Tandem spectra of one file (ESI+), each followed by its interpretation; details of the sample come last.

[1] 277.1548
m/z 105.0697 : 4, 109.0648 : 4, 119.0853 : 3, 121.0649 : 5 = C8H9O+, 123.0805 : 3, 133.1016 : 3, 135.0803 : 3, 145.1011 : 3, 147.1168 : 7 = C11H15+, 148.0759 : 4, 161.0967 : 3, 161.1328 : 7 = C12H17+, 171.1165 : 3, 187.1118 : 2, 189.1274 : 7 = C13H17O+, 190.1227 : 21 = C12H16NO+, 204.1385 : 12 = C13H18NO+, 217.1225 : 3, 232.1335 : 100 = C14H18NO2+, 259.1060 : 4, 260.1283 : 4 = C15H18NO3+, 277.1552 : 97 = precursor.
C15H21N2O3+; most likely C15H20N2O3 as [M+H]+. No structure assigned. Eluted at 268 s.

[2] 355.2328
m/z 81.0701 : 29 = C6H9+, 87.0443 : 16 = C4H7O2+, 89.0599 : 100 = C4H9O2+, 99.0805 : 60 = C6H11O+, 133.0861 : 39 = C6H13O3+, 143.1067 : 55 = C8H15O2+, 157.1012 : 8 = C12H13+, 177.1124 : 20 = C8H17O4+, 195.1230 : 30 = C8H19O5+, 199.1120 : 8, 229.1225 : 8, 231.1013 : 9, 245.1176 : 10, 273.1127 : 14, 291.1229 : 13, 319.1179 : 15, 319.1537 : 10, 320.1168 : 8, 337.1259 : 14, 337.2209 : 8, 338.1271 : 9, 338.1631 : 9.
C16H35O8+; most likely C16H34O8 as [M+H]+. No structure assigned. Eluted at 269 s.

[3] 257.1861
m/z 81.0701 : 5 = C6H9+, 98.0966 : 100 = C6H12N+, 100.0758 : 6 = C5H10NO+, 111.0442 : 5 = C6H7O2+, 128.0708 : 9 = C6H10NO2+, 180.1386 : 4 = C11H18NO+, 208.1334 : 20 = C12H18NO2+, 212.1647 : 10 = C12H22NO2+, 222.1492 : 5 = C13H20NO2+, 225.1598 : 6 = C12H21N2O2+, 240.1597 : 17 = C13H22NO3+.
C13H25N2O3+; most likely C13H24N2O3 as [M+H]+. No structure assigned. Eluted at 269 s.

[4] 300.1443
m/z 89.0597 : 26 = C4H9O2+, 100.1120 : 27, 111.0441 : 24 = C6H7O2+, 149.0234 : 27 = C8H5O3+, 177.0907 : 22 = C11H13O2+, 191.1066 : 29 = C12H15O2+, 201.1278 : 23, 205.1661 : 28, 210.1488 : 37 = C12H20NO2+, 219.1019 : 49 = C13H15O3+, 219.1383 : 28, 219.1638 : 70, 229.1229 : 22, 237.1123 : 53 = C13H17O4+, 247.0967 : 32 = C14H15O4+, 247.1335 : 84, 265.1074 : 76 = C14H17O5+, 265.1436 : 82, 282.1695 : 22, 282.6953 : 39, 283.1172 : 100 = C14H19O6+, 300.1426 : 23 = precursor.
The ion is C14H22NO6+. Eluted at 271 s.

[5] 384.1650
m/z 171.1170 : 14 = C13H15+, 215.1067 : 16 = C14H15O2+, 229.1228 : 20 = C15H17O2+, 243.1016 : 18 = C15H15O3+, 257.1174 : 22 = C16H17O3+, 259.1331 : 17 = C16H19O3+, 275.1278 : 23 = C16H19O4+, 285.1122 : 29 = C17H17O4+, 285.1483 : 19, 287.1291 : 19, 303.1227 : 63 = C17H19O5+, 303.1591 : 30, 313.1430 : 15, 321.1337 : 42 = C17H21O6+, 331.1176 : 50 = C18H19O6+, 331.1545 : 41, 349.1282 : 100 = C18H21O7+, 349.1652 : 44, 366.1564 : 18, 367.1387 : 83 = C18H23O8+, 367.1771 : 24, 384.1640 : 14 = precursor.
C18H26NO8+; most likely C18H22O8 as [M+NH4]+. No structure assigned. Eluted at 273 s.

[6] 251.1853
m/z 81.0700 : 4, 93.0700 : 5 = C7H9+, 95.0492 : 3, 99.0441 : 3, 99.0807 : 7 = C6H11O+, 105.0699 : 3, 109.0648 : 5 = C7H9O+, 115.0755 : 3, 117.0911 : 100 = C6H13O2+, 119.0855 : 3, 123.0806 : 4 = C8H11O+, 133.1013 : 5 = C10H13+, 135.1015 : 4 = C6H15O3+, 145.1011 : 3, 159.1171 : 3, 169.1224 : 3, 173.0962 : 3, 175.1330 : 16 = C9H19O3+, 191.1067 : 3, 233.1181 : 4, 233.1542 : 3, 251.1863 : 24 = precursor.
C12H27O5+; most likely C12H26O5 as [M+H]+. No structure assigned. Class: Organooxygen compounds. Eluted at 274 s.

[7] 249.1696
m/z 75.0444 : 15 = C3H7O2+, 87.0806 : 3, 97.0649 : 32 = C6H9O+, 99.0439 : 3, 107.0856 : 2, 109.0650 : 5 = C7H9O+, 115.0391 : 3, 115.0754 : 100 = C6H11O2+, 117.0910 : 8 = C6H13O2+, 131.0858 : 2, 133.0861 : 4 = C6H13O3+, 149.0962 : 14 = C10H13O+, 173.1184 : 3, 189.1275 : 5, 231.1383 : 5, 231.1593 : 3.
C12H25O5+; most likely C12H24O5 as [M+H]+. No structure assigned. Eluted at 275 s.

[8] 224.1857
m/z 99.0805 : 3, 117.0910 : 25 = C6H13O2+, 131.1067 : 100 = C7H15O2+, 175.1329 : 4 = C9H19O3+, 189.1485 : 7 = C10H21O3+, 207.1592 : 47 = C10H23O4+.
C10H26NO4+; most likely C10H22O4 as [M+NH4]+. No structure assigned. Class: Organooxygen compounds. Eluted at 277 s.
Structure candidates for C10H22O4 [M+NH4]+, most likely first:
  0.08 COCC(C)OCC(C)OCC(C)O
  0.07 3-[3-(3-methoxypropoxy)propoxy]propan-1-ol, COCCCOCCCOCCCO
  0.07 1-[1-(2-methoxypropoxy)propan-2-yloxy]propan-2-ol, COC(C)COCC(C)OCC(C)O
  0.03 1-[2-(2-methoxypropoxy)propoxy]propan-2-ol, COC(C)COC(C)COCC(C)O
  0.75 none of these

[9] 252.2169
m/z 99.0804 : 5 = C6H11O+, 105.0698 : 3, 115.0750 : 3, 117.0911 : 56 = C6H13O2+, 118.0944 : 30, 131.1068 : 90 = C7H15O2+, 173.0813 : 4, 175.1329 : 7 = C9H19O3+, 176.1371 : 7, 189.1487 : 9 = C10H21O3+, 190.0865 : 2, 192.1029 : 2, 194.1478 : 3, 206.1179 : 3, 207.1143 : 3, 207.1593 : 100 = C10H23O4+, 217.0627 : 3, 217.1069 : 5, 234.0766 : 3, 234.1130 : 6, 234.1502 : 4, 252.2177 : 12 = precursor.
C12H30NO4+; most likely C12H26O4 as [M+NH4]+. No structure assigned. Class: Organooxygen compounds. Eluted at 277 s.

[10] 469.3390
m/z 81.0701 : 9 = C6H9+, 98.0965 : 29 = C6H12N+, 99.0807 : 8 = C6H11O+, 100.1122 : 21 = C6H14N+, 111.0443 : 8 = C6H7O2+, 128.0708 : 15 = C6H10NO2+, 182.1543 : 24 = C11H20NO+, 198.1490 : 30 = C11H20NO2+, 209.1650 : 18 = C12H21N2O+, 210.1491 : 100 = C12H20NO2+, 226.1441 : 51 = C12H20NO3+, 227.1757 : 16 = C12H23N2O2+, 228.1594 : 10 = C12H22NO3+, 244.2022 : 21 = C12H26N3O2+, 325.2506 : 10, 336.2297 : 10 = C20H32O4+•, 337.2125 : 31 = C18H29N2O4+, 342.2770 : 11, 354.2390 : 37 = C18H32N3O4+, 451.3264 : 21, 452.3120 : 26 = C24H42N3O5+, 469.3380 : 41 = precursor.
C24H45N4O5+; most likely C24H44N4O5 as [M+H]+. No structure assigned. Class: Fatty Acyls. Eluted at 278 s.

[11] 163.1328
m/z 89.0598 : 62 = C4H9O2+, 105.0336 : 14, 107.0489 : 3, 107.0857 : 3, 117.0911 : 100 = C6H13O2+, 135.0441 : 5, 135.0814 : 3, 139.9822 : 3, 140.0300 : 4, 145.0651 : 5, 145.1009 : 3.
C8H19O3+; most likely C8H18O3 as [M+H]+. No structure assigned. Eluted at 281 s.
Structure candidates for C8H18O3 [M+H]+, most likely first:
  0.31 Diethylene glycol diethyl ether, CCOCCOCCOCC
  0.12 2,2-diethoxy-1-methoxypropane, CCOC(C)(COC)OCC
  0.05 1,1,2-triethoxyethane, CCOCC(OCC)OCC
  0.03 1,1-diethoxy-3-methoxypropane, CCOC(CCOC)OCC
  0.03 1,1-diethoxy-2-methoxypropane, CCOC(OCC)C(C)OC
  0.46 none of these

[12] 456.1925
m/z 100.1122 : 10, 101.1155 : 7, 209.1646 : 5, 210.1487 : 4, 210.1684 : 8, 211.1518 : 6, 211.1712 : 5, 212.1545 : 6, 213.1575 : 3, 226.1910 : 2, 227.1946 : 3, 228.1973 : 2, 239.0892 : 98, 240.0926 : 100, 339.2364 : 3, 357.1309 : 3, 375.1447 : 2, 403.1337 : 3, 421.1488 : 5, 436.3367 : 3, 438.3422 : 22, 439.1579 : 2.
No annotation. Eluted at 285 s.

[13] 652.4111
m/z 87.0442 : 14 = C4H7O2+, 89.0598 : 100 = C4H9O2+, 131.0700 : 6 = C6H11O3+, 133.0860 : 61 = C6H13O3+, 175.0959 : 2 = C8H15O4+, 177.1123 : 15 = C8H17O4+, 221.1380 : 2 = C10H21O5+, 635.3885 : 4.
[M+NH4]+ of C28H58O15. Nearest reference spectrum HO-PEG14-OH, C(COCCOCCOCCO)OCCOCCOCCOCCOCCOCCOCCOCCOCCOCCO; the fit is partial, so an isomer is as likely. Eluted at 287 s.

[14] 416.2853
m/z 81.0701 : 35 = C6H9+, 87.0442 : 24 = C4H7O2+, 89.0598 : 79 = C4H9O2+, 99.0805 : 54 = C6H11O+, 133.0860 : 100 = C6H13O3+, 143.1068 : 64 = C8H15O2+, 151.0964 : 10 = C6H15O4+, 187.1329 : 21 = C10H19O3+, 231.1589 : 13, 249.1701 : 12, 289.1436 : 5, 293.1954 : 13, 317.1390 : 8, 335.1119 : 6, 335.1490 : 10, 337.2224 : 6 = C16H33O7+, 345.1337 : 6, 353.1587 : 5, 363.1437 : 13, 381.1098 : 7, 381.1569 : 14, 399.2591 : 43 = C18H39O9+.
C18H42NO9+; most likely C18H38O9 as [M+NH4]+. No structure assigned. Class: Organooxygen compounds. Eluted at 288 s.

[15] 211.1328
m/z 93.0700 : 19 = C7H9+, 95.0856 : 79 = C7H11+, 99.0441 : 10, 105.0699 : 10 = C8H9+, 107.0856 : 13 = C8H11+, 109.0649 : 14 = C7H9O+, 119.0857 : 11 = C9H11+, 121.0649 : 10, 123.0804 : 14 = C8H11O+, 133.1012 : 19 = C10H13+, 135.0804 : 56 = C9H11O+, 147.0806 : 15, 147.1168 : 34 = C11H15+, 149.0600 : 10, 151.1118 : 28 = C10H15O+, 153.0911 : 12, 157.1014 : 7, 165.0910 : 13 = C10H13O2+, 165.1274 : 7 = C11H17O+, 175.1118 : 93 = C12H15O+, 193.1224 : 100 = C12H17O2+, 211.1327 : 32 = precursor.
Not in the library, but it fragments like Methyl jasmonate (CCC=CCC1C(=O)CCC1CC(=O)OC) offset by -14.0157 = -CH2. Likely C12H18O3, observed as [M+H]+. The link is tentative. Eluted at 290 s.

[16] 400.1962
m/z 99.0441 : 24 = C5H7O2+, 127.0753 : 36 = C7H11O2+, 231.1016 : 23, 241.1226 : 25 = C16H17O2+, 255.1391 : 30 = C17H19O2+, 273.1123 : 32 = C16H17O4+, 273.1475 : 27, 283.1330 : 27 = C18H19O3+, 291.1227 : 27 = C16H19O5+, 301.1068 : 41 = C17H17O5+, 301.1433 : 63 = C18H21O4+, 319.1178 : 52 = C17H19O6+, 319.1538 : 69 = C18H23O5+, 329.1377 : 44 = C19H21O5+, 337.1277 : 55 = C17H21O7+, 337.1655 : 31 = C18H25O6+, 347.1116 : 54, 347.1490 : 91 = C19H23O6+, 365.1222 : 75, 365.1603 : 100 = C19H25O7+, 383.1266 : 50, 383.1770 : 49.
C19H30NO8+; most likely C19H26O8 as [M+NH4]+. No structure assigned. Eluted at 292 s.

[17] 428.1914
m/z 241.1227 : 18, 269.1172 : 17 = C17H17O3+, 283.1327 : 23 = C18H19O3+, 287.1274 : 21 = C17H19O4+, 301.1431 : 34 = C18H21O4+, 311.1277 : 21 = C19H19O4+, 315.1224 : 20 = C18H19O5+, 319.1168 : 19, 329.1020 : 20 = C18H17O6+, 329.1382 : 57 = C19H21O5+, 333.1332 : 24 = C18H21O6+, 347.1116 : 20, 347.1488 : 65 = C19H23O6+, 351.1437 : 21 = C18H23O7+, 357.1328 : 35 = C20H21O6+, 365.1190 : 21, 365.1607 : 39 = C19H25O7+, 375.1053 : 17, 375.1438 : 98 = C20H23O7+, 393.1151 : 40, 393.1546 : 100 = C20H25O8+, 411.1701 : 50.
C20H30NO9+; most likely C20H26O9 as [M+NH4]+. No structure assigned. Eluted at 292 s.

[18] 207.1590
m/z 93.0701 : 8 = C7H9+, 105.0698 : 9 = C8H9+, 107.0857 : 10 = C8H11+, 109.0649 : 8 = C7H9O+, 117.0912 : 14 = C6H13O2+, 119.0855 : 16 = C9H11+, 121.1008 : 8 = C9H13+, 123.0804 : 8 = C8H11O+, 131.1067 : 100 = C7H15O2+, 133.1011 : 12, 143.0856 : 8, 145.1018 : 9, 147.0804 : 15, 147.1167 : 12, 149.0960 : 22, 161.0961 : 16, 165.0910 : 9, 179.1072 : 7, 189.0547 : 7, 189.0904 : 12, 189.1276 : 14, 207.1570 : 8 = precursor.
C10H23O4+; most likely C10H22O4 as [M+H]+. No structure assigned. Class: Organooxygen compounds. Eluted at 294 s.

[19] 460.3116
m/z 81.0700 : 17 = C6H9+, 87.0441 : 21 = C4H7O2+, 89.0598 : 100 = C4H9O2+, 99.0440 : 11 = C5H7O2+, 99.0805 : 46 = C6H11O+, 133.0861 : 79 = C6H13O3+, 143.1065 : 13 = C8H15O2+, 177.1119 : 12 = C8H17O4+, 187.1328 : 14 = C10H19O3+, 205.0855 : 7 = C12H13O3+, 239.1500 : 16 = C10H23O6+, 343.1544 : 8, 361.1272 : 13, 361.1647 : 9, 379.1389 : 15, 389.1591 : 8, 397.1497 : 10, 407.1251 : 15, 407.1805 : 14, 425.1340 : 13, 425.1864 : 9, 443.2853 : 57 = C20H43O10+.
C20H46NO10+; most likely C20H42O10 as [M+NH4]+. No structure assigned. Eluted at 297 s.

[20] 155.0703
m/z 79.0545 : 4 = C6H7+, 81.0339 : 2 = C5H5O+, 81.0700 : 9 = C6H9+, 83.0493 : 17 = C5H7O+, 91.0542 : 3 = C7H7+, 93.0700 : 6 = C7H9+, 95.0490 : 5 = C6H7O+, 95.0856 : 34, 97.0648 : 10 = C6H9O+, 99.0441 : 8 = C5H7O2+, 109.0648 : 7 = C7H9O+, 109.1011 : 9, 111.0443 : 13 = C6H7O2+, 113.0599 : 13 = C6H9O2+, 113.9638 : 10, 127.0755 : 15 = C7H11O2+, 129.0543 : 5 = C6H9O3+, 131.9742 : 3, 137.0597 : 5 = C8H9O2+, 137.0964 : 7, 149.9616 : 2, 155.0705 : 100 = precursor.
The ion is C8H11O3+. Eluted at 297 s.

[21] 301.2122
m/z 83.0491 : 2, 83.0856 : 4 = C6H11+, 95.0855 : 2, 97.0649 : 3, 98.0965 : 2, 100.1121 : 41 = C6H14N+, 110.0966 : 5 = C7H12N+, 111.0442 : 7 = C6H7O2+, 115.0752 : 3, 129.0544 : 2, 142.1227 : 100 = C8H16NO+, 159.1494 : 22 = C8H19N2O+, 182.1547 : 3, 210.1490 : 22 = C12H20NO2+, 228.1596 : 13 = C12H22NO3+, 241.1911 : 2, 248.1366 : 2, 259.2021 : 2, 269.1861 : 68 = C14H25N2O3+, 301.2131 : 24 = precursor.
C15H29N2O4+; most likely C15H28N2O4 as [M+H]+. No structure assigned. Class: Fatty Acyls. Eluted at 297 s.
Structure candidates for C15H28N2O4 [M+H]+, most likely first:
  0.06 CC(=O)NCCCCCCNC(=O)CCCCCC(=O)O (in silico)
  0.06 COC(=O)CCCCC(=O)NCCCCCCNC(C)=O (in silico)
  0.88 none of these

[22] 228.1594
m/z 83.0858 : 22 = C6H11+, 96.0808 : 13 = C6H10N+, 100.0757 : 8 = C5H10NO+, 100.1121 : 74 = C6H14N+, 101.0964 : 7 = C6H13O+, 101.1154 : 38, 109.0645 : 5 = C7H9O+, 110.0682 : 5, 111.0440 : 17 = C6H7O2+, 112.0758 : 6 = C6H10NO+, 114.0914 : 9 = C6H12NO+, 118.1229 : 5 = C6H16NO+, 124.0758 : 40 = C7H10NO+, 128.0707 : 22 = C6H10NO2+, 140.0705 : 8 = C7H10NO2+, 142.0863 : 79 = C7H12NO2+, 152.0788 : 7, 182.1540 : 51 = C11H20NO+, 200.1647 : 33 = C11H22NO2+, 210.1491 : 100 = C12H20NO2+, 210.1683 : 27, 228.1594 : 100 = precursor.
The ion is C12H22NO3+. Eluted at 301 s.

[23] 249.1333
m/z 83.0493 : 19 = C5H7O+, 89.0598 : 2, 97.0648 : 12 = C6H9O+, 101.0598 : 4 = C5H9O2+, 111.0441 : 100 = C6H7O2+, 115.0754 : 70 = C6H11O2+, 129.0546 : 45 = C6H9O3+, 143.0703 : 55 = C7H11O3+, 155.0703 : 46 = C8H11O3+, 161.0809 : 47 = C7H13O4+, 173.0809 : 34 = C8H13O4+, 187.0965 : 48 = C9H15O4+, 199.0965 : 5 = C10H15O4+, 217.1072 : 48 = C10H17O5+.
The ion is C11H21O6+. Eluted at 302 s.

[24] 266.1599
m/z 83.0493 : 12 = C5H7O+, 97.0649 : 8 = C6H9O+, 101.0599 : 4, 111.0441 : 79 = C6H7O2+, 115.0754 : 49 = C6H11O2+, 129.0547 : 29 = C6H9O3+, 143.0704 : 66 = C7H11O3+, 155.0704 : 35 = C8H11O3+, 161.0810 : 67 = C7H13O4+, 173.0810 : 34 = C8H13O4+, 187.0966 : 59 = C9H15O4+, 199.0966 : 6 = C10H15O4+, 217.1073 : 100 = C10H17O5+, 248.1287 : 2, 248.1645 : 5, 249.1336 : 18 = C11H21O6+.
C11H24NO6+; most likely C11H20O6 as [M+NH4]+. No structure assigned. Eluted at 303 s.
Structure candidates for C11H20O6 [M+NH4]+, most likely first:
  0.15 6-O-[2-(2-hydroxyethoxy)ethyl] 1-O-methyl hexanedioate, COC(=O)CCCCC(=O)OCCOCCO (in silico)
  0.03 O=C(O)CCCCCC(=O)OCCOCCO (in silico)
  0.82 none of these

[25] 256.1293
m/z 147.0557 : 3, 175.0503 : 81 = C9H7N2O2+, 207.0765 : 100 = C10H11N2O3+, 239.1031 : 38 = C11H15N2O4+, 239.1272 : 3, 256.1285 : 2 = precursor.
C11H18N3O4+; most likely C11H14N2O4 as [M+NH4]+. No structure assigned. Class: Benzene and substituted derivatives. Eluted at 304 s.
Structure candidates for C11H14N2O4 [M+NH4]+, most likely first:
  0.21 Obtucarbamate A, COC(=O)Nc1ccc(C)c(NC(=O)OC)c1
  0.04 Obtucarbamate B, COC(=O)Nc1cccc(NC(=O)OC)c1C
  0.75 none of these

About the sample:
Source given for the study: environmental samples
Instrument: Q Exactive
Setting: coral reef
Material: reef water dissolved organic matter
Study: Moorea2021 Diel PearlJam Recharge
